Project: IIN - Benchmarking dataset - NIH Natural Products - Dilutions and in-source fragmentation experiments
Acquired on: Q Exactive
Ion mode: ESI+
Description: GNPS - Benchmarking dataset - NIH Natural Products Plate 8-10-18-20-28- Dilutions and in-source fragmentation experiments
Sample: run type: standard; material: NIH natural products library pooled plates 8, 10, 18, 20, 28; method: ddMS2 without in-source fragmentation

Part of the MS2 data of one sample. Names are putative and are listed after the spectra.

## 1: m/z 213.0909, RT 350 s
+++ 40-100%:
213.0906 [C14H13O2+ (precursor)]	195.0801 [C14H11O+ loss of H2O]	171.0802 [C12H11O+ loss of C2H2O]
++ 10-40%:
185.0959 [C13H13O+ loss of CO]	157.0648 [C11H9O+ loss of C3H4O]
+ 0-10%:
198.0670	183.0801 [C13H11O+ loss of CH2O]	177.0691 [C14H9+ loss of 2 H2O]	170.0719	169.0644	167.0851 [C13H11+ loss of CH2O2]	165.0689	157.1005 [C12H13+ loss of C2O2]	153.0695	152.0619	150.1248	148.9692	144.0568	143.0854	142.0779	131.0489	129.1382	129.0698 [C10H9+ loss of C4H4O2]	128.0620	107.0489 [C7H7O+]	84.9597	55.0183 [C3H3O+]
## 2: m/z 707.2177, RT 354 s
+++ 40-100%:
315.0860 [C17H15O6+]
++ 10-40%:
300.0626 [C16H12O6+•]	171.0650 [C8H11O4+]	85.0284 [C4H5O2+]
+ 0-10%:
477.7065	129.0540 [C6H9O3+]	111.0439 [C6H7O2+]	83.0492 [C5H7O+]
## 3: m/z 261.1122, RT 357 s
+++ 40-100%:
189.0544 [C11H9O3+ loss of C4H8O]
++ 10-40%:
243.1015 [C15H15O3+ loss of H2O]	131.0490 [C9H7O+]
+ 0-10%:
261.1106 [C15H17O4+ (precursor)]	201.0539	187.0389	177.0545	175.0388	173.0594	161.0594	159.0437
## 4: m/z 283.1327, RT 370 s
+++ 40-100%:
189.0910 [C12H13O2+ loss of C6H6O]	107.0491 [C7H7O+]
++ 10-40%:
283.1327 [C18H19O3+ (precursor)]	265.1221 [C18H17O2+ loss of H2O]	176.0831 [C11H12O2+•]	174.0672 [C11H10O2+•]	161.0960 [C11H13O+]	159.0804 [C11H11O+]	147.0804 [C10H11O+]	121.0646 [C8H9O+]	121.0283 [C7H5O2+]
+ 0-10%:
260.0892	250.0990	247.1120	239.1070	232.0876	227.1064 [C15H15O2+ loss of C3H4O]	222.8921	177.0914 [C11H13O2+]	175.1198	175.0751	171.0801 [C12H11O+]	161.0607	149.0590	145.0644 [C10H9O+]	143.0849	133.1014	133.0648 [C9H9O+]	123.0436	114.9281	95.1173	89.0596
## 5: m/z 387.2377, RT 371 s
+++ 40-100%:
185.1171 [C10H17O3+]	167.1066 [C10H15O2+]	143.0702 [C7H11O3+ from *C1CCC(C(C)C(=O)O)O1]	111.0804 [C7H11O+]
++ 10-40%:
203.1275 [C10H19O4+]	125.0596 [C7H9O2+]	121.1011 [C9H13+]	93.0698 [C7H9+]	69.0338 [C4H5O+]
+ 0-10%:
149.0960 [C10H13O+]	139.1115 [C9H15O+]	123.0803 [C8H11O+]	107.0854 [C8H11+]	99.0805	97.0647 [C6H9O+]	83.0856 [C6H11+]	83.0493 [C5H7O+]	81.0700 [C6H9+]	79.0545	75.0442 [C3H7O2+]	71.0494 [C4H7O+]	69.0702 [C5H9+]	67.0545 [C5H7+]	55.0547 [C4H7+]
## 6: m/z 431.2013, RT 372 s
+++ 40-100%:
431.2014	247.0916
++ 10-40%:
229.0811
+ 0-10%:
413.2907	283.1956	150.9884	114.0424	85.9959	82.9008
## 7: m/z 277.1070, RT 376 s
+++ 40-100%:
161.0596 [C10H9O2+]	135.0439 [C8H7O2+ methylenedioxybenzyl or methoxybenzoyl]
++ 10-40%:
131.0490 [C9H7O+]
+ 0-10%:
277.1071 [C15H17O5+ (precursor)]	259.0969 [C15H15O4+ loss of H2O]	245.0810 [C14H13O4+ loss of CH4O]	231.1013 [C14H15O3+ loss of CH2O2]	227.0701 [C14H11O3+ loss of CH6O2]	217.0493 [C12H9O4+ loss of C3H8O]	203.0698 [C12H11O3+ loss of C3H6O2]	199.0751 [C13H11O2+ loss of C2H6O3]	197.0594 [C13H9O2+ loss of C2H8O3]	185.0595 [C12H9O2+ loss of C3H8O3]	173.0590 [C11H9O2+]	169.0652 [C12H9O+]	159.0438 [C10H7O2+]	155.0699 [C8H11O3+ from *CCC1CC(OC)=CC(=O)O1]	143.0491 [C10H7O+]	137.0595 [C8H9O2+ from *Cc1ccc2c(c1)OCO2]	111.0442 [C6H7O2+]	109.0648 [C7H9O+]	105.0335 [C7H5O+]	103.0540 [C8H7+]
## 8: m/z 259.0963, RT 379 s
+++ 40-100%:
259.0961 [C15H15O4+ (precursor)]	135.0439 [C8H7O2+]
++ 10-40%:
241.0857 [C15H13O3+ loss of H2O]	227.0697 [C14H11O3+ loss of CH4O]	215.0703 [C13H11O3+ loss of C2H4O]	211.0750 [C14H11O2+ loss of CH4O2]	203.0701 [C12H11O3+ loss of C3H4O]	199.0753 [C13H11O2+ loss of C2H4O2]	185.0597 [C12H9O2+ loss of C3H6O2]	169.0648 [C12H9O+ loss of C3H6O3]	161.0595 [C10H9O2+ loss of C5H6O2]	151.0391 [C8H7O3+]	137.0597 [C8H9O2+]
+ 0-10%:
244.0725	229.0863 [C14H13O3+ loss of CH2O]	197.0593 [C13H9O2+ loss of C2H6O2]	183.0798 [C13H11O+ loss of C2H4O3]	171.1160 [C13H15+ loss of C2O4]	159.0439 [C10H7O2+]	149.0231 [C8H5O3+]	141.0692 [C11H9+]	131.0493 [C9H7O+]	111.0439 [C6H7O2+]	109.0648 [C7H9O+]	67.0980
## 9: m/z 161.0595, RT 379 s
+++ 40-100%:
161.0596 [C10H9O2+ (precursor)]	131.0490 [C9H7O+ loss of CH2O]
++ 10-40%:
103.0541 [C8H7+ loss of C2H2O2]
## 10: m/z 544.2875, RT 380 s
+++ 40-100%:
544.2867 [C28H43NNaO8+ (precursor)]	346.1986 [C18H29NNaO4+]
++ 10-40%:
331.1862	236.0893 [C10H15NNaO4+]
+ 0-10%:
265.1291	254.0997 [C10H17NNaO5+]	221.1142	208.0938	207.0994 [C10H16NaO3+]	206.1147	194.0787 [C8H13NNaO3+]	192.0988	181.2248	180.0627 [C7H11NNaO3+]	160.9886	136.0731 [C6H11NNaO+]	107.1075	94.8934	50.0000
## 11: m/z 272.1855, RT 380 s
+++ 40-100%:
254.1749 [C14H24NO3+ loss of H2O]	172.1694 [C10H22NO+ from *NC(C)C(=O)CCCCCCC]
++ 10-40%:
154.1588 [C10H20N+]	137.1324 [C10H17+]	101.0233 [C4H5O3+ from *C(=O)CCC(=O)O]	95.0855 [C7H11+]	85.0648 [C5H9O+]	81.0700 [C6H9+]	57.0339 [C3H5O+]
+ 0-10%:
272.1857 [C14H26NO4+ (precursor)]	236.1643 [C14H22NO2+ loss of 2 H2O]	208.1687 [C13H22NO+ loss of CH2O2 + H2O]	155.1429 [C10H19O+ from *C(C)C(=O)CCCCCCC]	111.1166 [C8H15+]	100.0392 [C4H6NO2+]	97.1012 [C7H13+]	83.0856 [C6H11+]	73.0287 [C3H5O2+]	71.0494 [C4H7O+]	70.0653 [C4H8N+]	69.0701 [C5H9+]	67.0545 [C5H7+]	57.0702 [C4H9+ from *CCCC]	55.0547 [C4H7+]	55.0183 [C3H3O+]
## 12: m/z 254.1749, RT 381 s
+++ 40-100%:
254.1763 [C14H24NO3+ (precursor)]	95.0855 [C7H11+]	81.0700 [C6H9+]
++ 10-40%:
236.1647 [C14H22NO2+ loss of H2O]	155.1428 [C10H19O+ loss of C4H5NO2]	137.1326 [C10H17+]	100.0393 [C4H6NO2+]	97.1011 [C7H13+]	85.0649 [C5H9O+]	83.0858 [C6H11+]	69.0702 [C5H9+]	67.0545 [C5H7+]	57.0339 [C3H5O+]	55.0547 [C4H7+]
+ 0-10%:
208.1700 [C13H22NO+ loss of CH2O2]	195.1123	192.9332	154.1583 [C10H20N+]	111.1160 [C8H15+]	94.9523	94.0531	59.0497 [C3H7O+]	57.0700 [C4H9+]	50.9627
## 13: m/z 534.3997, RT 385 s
+++ 40-100%:
354.3366 [C22H44NO2+]	336.3258 [C22H42NO+]
++ 10-40%:
85.0286 [C4H5O2+]	70.0653 [C4H8N+]
+ 0-10%:
534.3968 [C28H56NO8+ (precursor)]	516.3890 [C28H54NO7+ loss of H2O]	330.0360	318.3152	270.7118	230.8179	205.2054	146.0603
## 14: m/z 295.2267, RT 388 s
+++ 40-100%:
295.2257 [C18H31O3+ (precursor)]	277.2159 [C18H29O2+ loss of H2O]	239.0440	225.0887	137.0960 [C9H13O+]	123.0803 [C8H11O+]	107.0854 [C8H11+]	97.0647 [C6H9O+]	95.0854 [C7H11+]	93.0697 [C7H9+]	81.0699 [C6H9+]	69.0701 [C5H9+]	67.0545 [C5H7+]
++ 10-40%:
284.1194	275.1136	249.2213 [C17H29O+ loss of CH2O2]	221.0332	218.0805	181.1223 [C11H17O2+]	177.0591	168.0539	151.1112 [C10H15O+]	139.1120 [C9H15O+]	135.1167 [C10H15+]	133.1008 [C10H13+]	125.0958 [C8H13O+]	121.1008 [C9H13+]	119.0854 [C9H11+]	109.1009 [C8H13+]	99.0804 [C6H11O+]	91.0540 [C7H7+]	83.0857 [C6H11+]	79.0544 [C6H7+]	73.0649 [C4H9O+]	55.0548 [C4H7+]	55.0183 [C3H3O+]
## 15: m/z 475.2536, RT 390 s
+++ 40-100%:
159.1379 [C9H19O2+]	129.0544 [C6H9O3+]	87.0805 [C5H11O+]	69.0701 [C5H9+]
++ 10-40%:
215.1278 [C11H19O4+]	147.0651 [C6H11O4+]	111.0439 [C6H7O2+]	99.0441 [C5H7O2+]	83.0493 [C5H7O+]	73.0650 [C4H9O+]	69.0338 [C4H5O+]
+ 0-10%:
471.6850	261.1327	230.9135	184.8974	173.1534	97.0647 [C6H9O+]	85.0284 [C4H5O2+]	81.0336 [C5H5O+]	71.0493	61.0288	55.0547 [C4H7+]	53.0026
## 16: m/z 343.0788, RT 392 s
+++ 40-100%:
343.0783 [C16H16NaO7+ (precursor)]	311.0523 [C15H12NaO6+ loss of CH4O]
++ 10-40%:
279.0257
+ 0-10%:
304.3098
## 17: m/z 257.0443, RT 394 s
+++ 40-100%:
229.0857	189.0544	187.0388 [C11H7O3+ loss of C3H2O2]	159.0439 [C10H7O2+ loss of C4H2O3]
++ 10-40%:
215.0700	187.0747	175.0388 [C10H7O3+ loss of C4H2O2]	131.0490
+ 0-10%:
242.0572	229.0487	214.0619	211.0752	203.0336 [C11H7O4+ loss of C3H2O]	201.0900	201.0546 [C12H9O3+ loss of C2O2]	200.0464	199.0386	198.0668	197.0593	183.0803	177.0546	173.0961	173.0596 [C11H9O2+ loss of C3O3]	172.0515	169.0645	161.0596	159.0798	158.0725	155.0852	147.0438	143.0491	129.0694	128.0618	115.0542	81.0335	55.0547
## 18: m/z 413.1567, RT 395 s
+++ 40-100%:
413.1568 [C21H26NaO7+ (precursor)]
++ 10-40%:
311.0886 [C16H16NaO5+]	227.0313 [C11H8NaO4+]
+ 0-10%:
279.0627	257.0808 [C15H13O4+]	229.0857	189.0544 [C11H9O3+]	187.0389

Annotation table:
1 (213.0909): The ion is C14H13O2+.
2 (707.2177): Neutral formula C33H38O17 ([M+H]+); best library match Isolinariinn C, SMILES COc1ccc(-c2cc(=O)c3c(O)c(OC)c(OC4OC(COC5OC(C)C(O)C(OC(C)=O)C5OC(C)=O)C(O)C(O)C4O)cc3o2)cc1. Isomers are not excluded.
3 (261.1122): The ion is C15H17O4+. Likely class: Coumarins and derivatives.
Chance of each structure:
- Meranzin, COc1ccc2ccc(=O)oc2c1CC(O)C(C)(C)O as [M+H-H2O]+ 30%
- Isomeranzin, COc1ccc2ccc(=O)oc2c1CC(=O)C(C)C as [M+H]+ 16%
- Meranzin, COc1ccc2ccc(=O)oc2c1CC1OC1(C)C as [M+H]+ 14%
- other 40%
4 (283.1327): The ion is C18H19O3+.
5 (387.2377): 2-[5-[2-[2-[5-(2-hydroxypropyl)oxolan-2-yl]propanoyloxy]propyl]oxolan-2-yl]propanoic acid, C20H34O7, [M+H]+, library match (level 2). SMILES CC(O)CC1CCC(C(C)C(=O)OC(C)CC2CCC(C(C)C(=O)O)O2)O1
6 (431.2013): Not annotated.
7 (277.1070): Putatively 7,8-dihydromethysticin (C15H16O5, [M+H]+): COC1=CC(=O)OC(CCc2ccc3c(c2)OCO3)C1
8 (259.0963): The ion is C15H15O4+. Likely class: Kavalactones. Estimated probability 1.00.
Chance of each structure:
- 7,8-dihydromethysticin, COC1=CC(=O)OC(CCc2ccc3c(c2)OCO3)C1 as [M+H-H2O]+ 30%
- COC1=CC(=O)CC12CCc1cccc(O)c1C2=O as [M+H]+ 6%
- other 64%
9 (161.0595): The ion is C10H9O2+. May be an in-source fragment. Estimated probability 1.00.
10 (544.2875): Likely formula C28H43NO8 ([M+Na]+, ion C28H43NNaO8+).
11 (272.1855): Putatively 4-oxo-4-(3-oxodecan-2-ylamino)butanoic acid (C14H25NO4, [M+H]+): C(CCC)CCCC(=O)C(C)NC(=O)CCC(=O)O Stereochemistry is not determined.
12 (254.1749): The ion is C14H24NO3+. Likely class: Fatty Acyls. Estimated probability 0.98.
13 (534.3997): Likely formula C28H55NO8 ([M+H]+, ion C28H56NO8+). Estimated probability 0.98.
14 (295.2267): The ion is C18H31O3+.
15 (475.2536): The ion is C23H39O10+. Likely class: Peptidomimetics.
16 (343.0788): The ion is C16H16NaO7+.
17 (257.0443): The ion is C14H9O5+. Estimated probability 0.99.
18 (413.1567): Likely formula C21H26O7 ([M+Na]+, ion C21H26NaO7+).
Chance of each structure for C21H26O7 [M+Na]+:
- C=C(COC(=O)CC(C)C)C(O)C(OC)c1c(OC)ccc2ccc(=O)oc12 14%
- other 86%
